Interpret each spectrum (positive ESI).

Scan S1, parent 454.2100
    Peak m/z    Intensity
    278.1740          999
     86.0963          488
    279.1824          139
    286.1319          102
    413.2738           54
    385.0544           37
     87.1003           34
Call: Likely formula C22H31NO9 ([M+H]+, ion C22H32NO9+). Eluted at 3.0 min.
Ranked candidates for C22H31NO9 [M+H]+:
O=C(O)C1OC(Oc2cc(CCCCC(=O)N3CCCCC3)ccc2O)C(O)C(O)C1O (in silico), p=0.12
O=C(O)C1OC(Oc2ccc(CCCCC(=O)N3CCCCC3)cc2O)C(O)C(O)C1O (in silico), p=0.10
something else, p=0.78
Peaks:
m/z 86.0963 C5H12N+
m/z 278.1740 C16H24NO3+
m/z 279.1824 C16H25NO3+•

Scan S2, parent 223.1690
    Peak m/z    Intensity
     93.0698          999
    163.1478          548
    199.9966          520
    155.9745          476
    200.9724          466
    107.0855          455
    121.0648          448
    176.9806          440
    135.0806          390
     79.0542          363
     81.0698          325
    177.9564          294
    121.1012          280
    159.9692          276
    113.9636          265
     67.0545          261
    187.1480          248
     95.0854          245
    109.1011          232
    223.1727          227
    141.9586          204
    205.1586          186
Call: The ion is C14H23O2+. Eluted at 3.4 min.
Peaks:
m/z 67.0545 C5H7+
m/z 79.0542 C6H7+
m/z 81.0698 C6H9+
m/z 93.0698 C7H9+
m/z 95.0854 C7H11+
m/z 107.0855 C8H11+
m/z 109.1011 C8H13+
m/z 121.0648 C8H9O+
m/z 121.1012 C9H13+
m/z 135.0806 C9H11O+
m/z 163.1478 C12H19+
m/z 187.1480 C14H19+
m/z 205.1586 C14H21O+

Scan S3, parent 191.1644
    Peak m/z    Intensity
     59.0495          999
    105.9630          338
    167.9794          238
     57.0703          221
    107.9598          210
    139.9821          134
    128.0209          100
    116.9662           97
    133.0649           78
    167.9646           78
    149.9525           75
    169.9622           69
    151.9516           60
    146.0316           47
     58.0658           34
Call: Likely formula C10H22O3 ([M+H]+, ion C10H23O3+). Class: Organooxygen compounds. Eluted at 3.4 min.
Ranked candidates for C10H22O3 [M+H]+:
1-(1-butoxypropan-2-yloxy)propan-2-ol, CCCCOCC(C)OCC(C)O, p=0.21
3-(3-butoxypropoxy)propan-1-ol, CCCCOCCCOCCCO (in silico), p=0.05
2-(2-butoxypropoxy)propan-1-ol, CCCCOC(C)COC(C)CO, p=0.04
something else, p=0.70
Peaks:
m/z 57.0703 C4H9+
m/z 59.0495 C3H7O+

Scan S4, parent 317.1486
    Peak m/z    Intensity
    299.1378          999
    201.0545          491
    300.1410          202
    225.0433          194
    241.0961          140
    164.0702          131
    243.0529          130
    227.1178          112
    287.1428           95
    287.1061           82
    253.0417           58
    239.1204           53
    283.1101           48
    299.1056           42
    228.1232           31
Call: Likely formula C17H20N2O4 ([M+H]+, ion C17H21N2O4+). Eluted at 3.5 min.
Peaks:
m/z 164.0702 C9H10NO2+
m/z 201.0545 C12H9O3+
m/z 227.1178 C14H15N2O+
m/z 241.0961 C14H13N2O2+
m/z 243.0529 C13H9NO4+•
m/z 299.1378 C17H19N2O3+

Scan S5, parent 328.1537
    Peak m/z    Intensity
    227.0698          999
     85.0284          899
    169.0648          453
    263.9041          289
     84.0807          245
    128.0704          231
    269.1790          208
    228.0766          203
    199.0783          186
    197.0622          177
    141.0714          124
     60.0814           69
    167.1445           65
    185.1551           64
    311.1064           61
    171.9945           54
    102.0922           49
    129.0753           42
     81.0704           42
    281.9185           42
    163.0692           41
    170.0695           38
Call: Likely formula C19H21NO4 ([M+H]+, ion C19H22NO4+). Class: Benzodioxoles. Eluted at 3.9 min.
Peaks:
m/z 60.0814 C3H10N+
m/z 81.0704 C6H9+
m/z 84.0807 C5H10N+
m/z 85.0284 C4H5O2+
m/z 102.0922 C5H12NO+
m/z 128.0704 C6H10NO2+
m/z 169.0648 C12H9O+
m/z 227.0698 C14H11O3+
m/z 228.0766 C14H12O3+•

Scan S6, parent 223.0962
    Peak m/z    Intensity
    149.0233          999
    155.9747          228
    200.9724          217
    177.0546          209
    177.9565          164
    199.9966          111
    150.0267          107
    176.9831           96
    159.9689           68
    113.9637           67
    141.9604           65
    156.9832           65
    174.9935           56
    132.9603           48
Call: The ion is C12H15O4+. Class: Benzene and substituted derivatives. May be an in-source fragment. Eluted at 4.3 min.
Peaks:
m/z 149.0233 C8H5O3+
m/z 177.0546 C10H9O3+

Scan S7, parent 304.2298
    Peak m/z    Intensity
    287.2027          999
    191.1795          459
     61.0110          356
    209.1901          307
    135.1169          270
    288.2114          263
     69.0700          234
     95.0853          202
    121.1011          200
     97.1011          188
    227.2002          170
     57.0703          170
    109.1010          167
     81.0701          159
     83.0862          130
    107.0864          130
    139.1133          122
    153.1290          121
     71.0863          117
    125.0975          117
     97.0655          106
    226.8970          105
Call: The ion is C16H34NO2S+. Eluted at 4.5 min.
Peaks:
m/z 57.0703 C4H9+
m/z 61.0110 C2H5S+
m/z 69.0700 C5H9+
m/z 71.0863 C5H11+
m/z 81.0701 C6H9+
m/z 83.0862 C6H11+
m/z 95.0853 C7H11+
m/z 97.0655 C6H9O+
m/z 97.1011 C7H13+
m/z 107.0864 C8H11+
m/z 109.1010 C8H13+
m/z 121.1011 C9H13+
m/z 135.1169 C10H15+
m/z 191.1795 C14H23+
m/z 209.1901 C14H25O+
m/z 227.2002 C14H27O2+
m/z 287.2027 C16H31O2S+

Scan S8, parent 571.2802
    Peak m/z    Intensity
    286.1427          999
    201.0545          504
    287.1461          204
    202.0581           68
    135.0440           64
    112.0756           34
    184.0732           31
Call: The ion is C34H39N2O6+. Class: Benzodioxoles. Eluted at 4.6 min.
Peaks:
m/z 135.0440 C8H7O2+
m/z 201.0545 C12H9O3+
m/z 286.1427 C17H20NO3+

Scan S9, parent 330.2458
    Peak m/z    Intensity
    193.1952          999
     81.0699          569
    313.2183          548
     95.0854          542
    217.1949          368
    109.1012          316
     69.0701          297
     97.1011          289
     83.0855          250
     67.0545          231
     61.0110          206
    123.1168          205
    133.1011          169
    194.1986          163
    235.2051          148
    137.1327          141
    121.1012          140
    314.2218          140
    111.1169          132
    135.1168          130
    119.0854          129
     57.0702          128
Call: Best formula C18H35NO2S as [M+H]+; not identified further. Eluted at 4.7 min.
Peaks:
m/z 57.0702 C4H9+
m/z 61.0110 C2H5S+
m/z 67.0545 C5H7+
m/z 69.0701 C5H9+
m/z 81.0699 C6H9+
m/z 83.0855 C6H11+
m/z 95.0854 C7H11+
m/z 97.1011 C7H13+
m/z 109.1012 C8H13+
m/z 111.1169 C8H15+
m/z 119.0854 C9H11+
m/z 121.1012 C9H13+
m/z 123.1168 C9H15+
m/z 133.1011 C10H13+
m/z 135.1168 C10H15+
m/z 137.1327 C10H17+
m/z 193.1952 C14H25+
m/z 217.1949 C16H25+
m/z 235.2051 C16H27O+
m/z 313.2183 C18H33O2S+

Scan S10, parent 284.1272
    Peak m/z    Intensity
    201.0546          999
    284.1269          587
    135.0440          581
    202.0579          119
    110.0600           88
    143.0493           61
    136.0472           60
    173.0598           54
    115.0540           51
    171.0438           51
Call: The ion is C17H18NO3+. Class: Benzodioxoles. Eluted at 4.8 min.
Peaks:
m/z 110.0600 C6H8NO+
m/z 115.0540 C9H7+
m/z 135.0440 C8H7O2+
m/z 143.0493 C10H7O+
m/z 171.0438 C11H7O2+
m/z 173.0598 C11H9O2+
m/z 201.0546 C12H9O3+
m/z 284.1269 precursor

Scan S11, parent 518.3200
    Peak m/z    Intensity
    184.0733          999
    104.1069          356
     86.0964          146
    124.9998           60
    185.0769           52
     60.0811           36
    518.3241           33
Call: The ion is C24H50NNaO7P+. Class: Glycerophospholipids. Another ion of the same compound would help confirm this. Eluted at 4.9 min.
Peaks:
m/z 86.0964 C5H12N+
m/z 104.1069 C5H14NO+
m/z 518.3241 precursor

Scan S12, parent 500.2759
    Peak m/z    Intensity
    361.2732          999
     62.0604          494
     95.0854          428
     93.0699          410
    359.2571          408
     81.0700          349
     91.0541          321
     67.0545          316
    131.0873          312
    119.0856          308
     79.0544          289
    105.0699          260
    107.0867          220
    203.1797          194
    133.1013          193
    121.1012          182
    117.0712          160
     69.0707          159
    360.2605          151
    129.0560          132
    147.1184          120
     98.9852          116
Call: Level 3: LPE 20:5 | C25H42NO7P | [M+H]+. Eluted at 4.9 min.
Peaks:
m/z 62.0604 C2H8NO+
m/z 67.0545 C5H7+
m/z 69.0707 C5H9+
m/z 79.0544 C6H7+
m/z 81.0700 C6H9+
m/z 91.0541 C7H7+
m/z 93.0699 C7H9+
m/z 95.0854 C7H11+
m/z 105.0699 C8H9+
m/z 119.0856 C9H11+
m/z 121.1012 C9H13+
m/z 133.1013 C10H13+
m/z 203.1797 C15H23+
m/z 359.2571 C23H35O3+
m/z 361.2732 C23H37O3+

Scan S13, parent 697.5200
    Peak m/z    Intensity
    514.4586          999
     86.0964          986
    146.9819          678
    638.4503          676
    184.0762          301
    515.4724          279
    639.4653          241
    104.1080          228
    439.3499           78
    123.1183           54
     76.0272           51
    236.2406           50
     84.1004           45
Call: Likely formula C37H75N2O6P ([M+Na]+, ion C37H75N2NaO6P+). Eluted at 4.9 min.
Peaks:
m/z 86.0964 C5H12N+
m/z 146.9819 C2H5NaO4P+
m/z 184.0762 C12H10NO+
m/z 638.4503 C34H66NNaO6P+

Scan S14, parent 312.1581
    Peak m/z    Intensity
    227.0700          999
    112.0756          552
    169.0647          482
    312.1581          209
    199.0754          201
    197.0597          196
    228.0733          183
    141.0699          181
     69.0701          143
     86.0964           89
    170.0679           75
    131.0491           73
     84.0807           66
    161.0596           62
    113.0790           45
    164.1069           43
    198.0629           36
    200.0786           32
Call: The ion is C19H22NO3+. Eluted at 4.9 min.
Peaks:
m/z 69.0701 C5H9+
m/z 84.0807 C5H10N+
m/z 86.0964 C5H12N+
m/z 112.0756 C6H10NO+
m/z 131.0491 C9H7O+
m/z 141.0699 C11H9+
m/z 161.0596 C10H9O2+
m/z 164.1069 C10H14NO+
m/z 169.0647 C12H9O+
m/z 197.0597 C13H9O2+
m/z 199.0754 C13H11O2+
m/z 227.0700 C14H11O3+
m/z 312.1581 precursor

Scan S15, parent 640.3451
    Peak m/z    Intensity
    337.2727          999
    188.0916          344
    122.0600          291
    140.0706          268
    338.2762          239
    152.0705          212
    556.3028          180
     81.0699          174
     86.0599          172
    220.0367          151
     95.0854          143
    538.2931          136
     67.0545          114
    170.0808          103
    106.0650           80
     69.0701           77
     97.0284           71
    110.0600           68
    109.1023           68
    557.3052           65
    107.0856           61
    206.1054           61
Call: Likely formula C29H54NO12P ([M+H]+, ion C29H55NO12P+). Eluted at 4.9 min.
Ranked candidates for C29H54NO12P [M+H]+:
CCCCCC=CCC=CCCCCCCCC(=O)OCC(O)COP(=O)(O)OCCNCC1(O)OCC(O)C(O)C1O, p=0.39
CCCCCC=CCC=CCCCCCCCC(=O)OC(CO)COP(=O)(O)OCCNCC1(O)OCC(O)C(O)C1O, p=0.27
Hexosyl LPE 18:2, CCCCCC=CCC=CCCCCCCCC(=O)OC(CO)COP(=O)(O)OCCNC1OC(CO)C(O)C(O)C1O, p=0.06
something else, p=0.28
Peaks:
m/z 67.0545 C5H7+
m/z 69.0701 C5H9+
m/z 81.0699 C6H9+
m/z 86.0599 C4H8NO+
m/z 95.0854 C7H11+
m/z 97.0284 C5H5O2+
m/z 106.0650 C7H8N+
m/z 107.0856 C8H11+
m/z 110.0600 C6H8NO+
m/z 122.0600 C7H8NO+
m/z 140.0706 C7H10NO2+
m/z 152.0705 C8H10NO2+
m/z 170.0808 C8H12NO3+
m/z 188.0916 C8H14NO4+
m/z 220.0367 C7H11NO5P+
m/z 337.2727 C21H37O3+
m/z 538.2931 C28H45NO7P+
m/z 556.3028 C28H47NO8P+

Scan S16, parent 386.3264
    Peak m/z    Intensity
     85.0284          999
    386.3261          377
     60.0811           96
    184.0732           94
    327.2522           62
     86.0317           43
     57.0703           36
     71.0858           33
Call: CAR 15:0, C22H43NO4, [M+H]+; acylcarnitine by its class-specific fragments. Eluted at 5.0 min.
Peaks:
m/z 60.0811 C3H10N+
m/z 85.0284 C4H5O2+
m/z 327.2522 C19H35O4+
m/z 386.3261 precursor

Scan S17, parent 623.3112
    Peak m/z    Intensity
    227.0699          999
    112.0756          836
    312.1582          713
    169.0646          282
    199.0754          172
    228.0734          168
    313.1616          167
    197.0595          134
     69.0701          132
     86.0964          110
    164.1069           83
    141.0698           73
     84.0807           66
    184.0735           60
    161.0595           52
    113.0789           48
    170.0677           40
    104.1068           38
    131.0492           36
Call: The ion is C38H43N2O6+. Class: Benzodioxoles. Eluted at 5.0 min.
Peaks:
m/z 69.0701 C5H9+
m/z 84.0807 C5H10N+
m/z 86.0964 C5H12N+
m/z 112.0756 C6H10NO+
m/z 141.0698 C11H9+
m/z 161.0595 C10H9O2+
m/z 164.1069 C10H14NO+
m/z 169.0646 C12H9O+
m/z 197.0595 C13H9O2+
m/z 199.0754 C13H11O2+
m/z 227.0699 C14H11O3+
m/z 312.1582 C19H22NO3+

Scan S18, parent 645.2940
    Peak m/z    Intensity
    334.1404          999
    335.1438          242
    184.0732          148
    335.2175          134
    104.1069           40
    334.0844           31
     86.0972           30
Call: The ion is C38H42N2NaO6+. Another ion of the same compound would help confirm this. Eluted at 5.0 min.
Peaks:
m/z 104.1069 C5H14NO+
m/z 184.0732 C10H11NNaO+
m/z 334.1404 C19H21NNaO3+

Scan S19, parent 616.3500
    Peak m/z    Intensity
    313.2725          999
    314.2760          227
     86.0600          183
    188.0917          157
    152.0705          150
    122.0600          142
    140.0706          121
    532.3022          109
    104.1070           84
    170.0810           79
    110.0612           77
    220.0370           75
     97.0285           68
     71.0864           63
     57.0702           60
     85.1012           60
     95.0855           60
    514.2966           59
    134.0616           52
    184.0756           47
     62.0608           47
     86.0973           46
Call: Likely formula C27H54NO12P ([M+H]+, ion C27H55NO12P+). Eluted at 5.0 min.
Ranked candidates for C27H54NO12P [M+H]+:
CCCCCCCCCCCCCCCC(=O)OCC(O)COP(=O)(O)OCCNCC1(O)OCC(O)C(O)C1O, p=0.24
CCCCCCCCCCCCCCCC(=O)OC(CO)COP(=O)(O)OCCNCC1(O)OCC(O)C(O)C1O, p=0.09
something else, p=0.67
Peaks:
m/z 57.0702 C4H9+
m/z 62.0608 C2H8NO+
m/z 71.0864 C5H11+
m/z 85.1012 C6H13+
m/z 86.0600 C4H8NO+
m/z 86.0973 C5H12N+
m/z 95.0855 C7H11+
m/z 97.0285 C5H5O2+
m/z 104.1070 C5H14NO+
m/z 122.0600 C7H8NO+
m/z 140.0706 C7H10NO2+
m/z 152.0705 C8H10NO2+
m/z 170.0810 C8H12NO3+
m/z 184.0756 C12H10NO+
m/z 188.0917 C8H14NO4+
m/z 220.0370 C7H11NO5P+
m/z 313.2725 C19H37O3+
m/z 532.3022 C26H47NO8P+

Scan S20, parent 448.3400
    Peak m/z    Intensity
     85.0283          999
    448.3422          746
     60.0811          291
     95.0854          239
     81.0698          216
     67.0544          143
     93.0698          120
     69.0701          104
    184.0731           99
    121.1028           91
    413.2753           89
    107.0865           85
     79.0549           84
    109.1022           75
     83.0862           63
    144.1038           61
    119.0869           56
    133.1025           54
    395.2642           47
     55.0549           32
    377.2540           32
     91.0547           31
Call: C27H45NO4, seen as [M+H]+: CAR 20:4. Eluted at 5.0 min.
Peaks:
m/z 55.0549 C4H7+
m/z 60.0811 C3H10N+
m/z 67.0544 C5H7+
m/z 69.0701 C5H9+
m/z 79.0549 C6H7+
m/z 81.0698 C6H9+
m/z 83.0862 C6H11+
m/z 85.0283 C4H5O2+
m/z 91.0547 C7H7+
m/z 93.0698 C7H9+
m/z 95.0854 C7H11+
m/z 448.3422 precursor

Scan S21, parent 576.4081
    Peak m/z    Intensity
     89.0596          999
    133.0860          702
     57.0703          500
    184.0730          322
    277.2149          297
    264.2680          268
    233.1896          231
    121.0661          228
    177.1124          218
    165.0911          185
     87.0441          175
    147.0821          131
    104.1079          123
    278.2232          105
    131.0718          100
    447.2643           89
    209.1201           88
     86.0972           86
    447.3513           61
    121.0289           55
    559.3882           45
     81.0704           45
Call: Formula only (level 4): ion C30H58NO9+; adduct uncertain. Eluted at 5.2 min.
Peaks:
m/z 57.0703 C4H9+
m/z 81.0704 C6H9+
m/z 86.0972 C5H12N+
m/z 87.0441 C4H7O2+
m/z 89.0596 C4H9O2+
m/z 104.1079 C5H14NO+
m/z 121.0289 C7H5O2+
m/z 133.0860 C6H13O3+
m/z 165.0911 C10H13O2+
m/z 177.1124 C8H17O4+
m/z 184.0730 C9H12O4+•
m/z 233.1896 C16H25O+
m/z 264.2680 C18H34N+
m/z 277.2149 C18H29O2+
m/z 278.2232 C18H30O2+•

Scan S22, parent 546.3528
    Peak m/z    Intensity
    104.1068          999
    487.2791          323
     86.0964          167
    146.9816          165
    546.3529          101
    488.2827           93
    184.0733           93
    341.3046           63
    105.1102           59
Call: The ion is C26H54NNaO7P+. Class: Glycerophospholipids. Eluted at 5.4 min.
Peaks:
m/z 86.0964 C5H12N+
m/z 104.1068 C5H14NO+
m/z 146.9816 C2H5NaO4P+
m/z 341.3046 C21H41O3+
m/z 487.2791 C23H45NaO7P+
m/z 546.3529 precursor

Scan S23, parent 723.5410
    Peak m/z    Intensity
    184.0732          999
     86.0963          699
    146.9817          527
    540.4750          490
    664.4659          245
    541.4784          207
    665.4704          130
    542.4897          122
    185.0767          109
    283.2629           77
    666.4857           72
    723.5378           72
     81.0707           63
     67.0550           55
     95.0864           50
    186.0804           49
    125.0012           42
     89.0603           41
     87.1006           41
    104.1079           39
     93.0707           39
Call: The ion is C39H77N2NaO6P+. Class: Sphingolipids. Eluted at 5.4 min.
Peaks:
m/z 67.0550 C5H7+
m/z 81.0707 C6H9+
m/z 86.0963 C5H12N+
m/z 95.0864 C7H11+
m/z 146.9817 C2H5NaO4P+
m/z 283.2629 C18H35O2+
m/z 664.4659 C36H68NNaO6P+
m/z 723.5378 precursor

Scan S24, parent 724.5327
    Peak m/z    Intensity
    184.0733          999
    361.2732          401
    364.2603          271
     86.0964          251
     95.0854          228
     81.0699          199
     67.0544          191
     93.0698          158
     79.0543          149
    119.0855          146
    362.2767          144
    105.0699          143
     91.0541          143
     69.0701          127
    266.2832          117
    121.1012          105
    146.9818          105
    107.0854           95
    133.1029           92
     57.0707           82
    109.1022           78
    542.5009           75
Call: Likely formula C41H74NO7P ([M+H]+, ion C41H75NO7P+). Class: Glycerophospholipids. Eluted at 5.6 min.
Peaks:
m/z 57.0707 C4H9+
m/z 67.0544 C5H7+
m/z 69.0701 C5H9+
m/z 79.0543 C6H7+
m/z 81.0699 C6H9+
m/z 86.0964 C5H12N+
m/z 91.0541 C7H7+
m/z 93.0698 C7H9+
m/z 95.0854 C7H11+
m/z 105.0699 C8H9+
m/z 107.0854 C8H11+
m/z 119.0855 C9H11+
m/z 121.1012 C9H13+
m/z 184.0733 C5H15NO4P+
m/z 266.2832 C18H36N+
m/z 361.2732 C23H37O3+
m/z 364.2603 C18H39NO4P+

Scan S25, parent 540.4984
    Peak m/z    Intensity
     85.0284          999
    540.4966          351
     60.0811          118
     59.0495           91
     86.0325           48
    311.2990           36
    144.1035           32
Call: The ion is C33H66NO4+. Class: Fatty Acyls. Eluted at 6.0 min.
Peaks:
m/z 59.0495 C3H7O+
m/z 60.0811 C3H10N+
m/z 85.0284 C4H5O2+
m/z 540.4966 precursor

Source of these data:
Organism: Homo sapiens
MS platform: Q Exactive
Study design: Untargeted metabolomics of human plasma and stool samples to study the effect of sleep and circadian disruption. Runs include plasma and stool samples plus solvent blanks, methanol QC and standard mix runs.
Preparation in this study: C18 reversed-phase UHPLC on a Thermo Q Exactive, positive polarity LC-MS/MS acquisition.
Material: blood plasma
Method: C18 RP-UHPLC, positive mode, Q Exactive
Data set: ONR HumanStudy
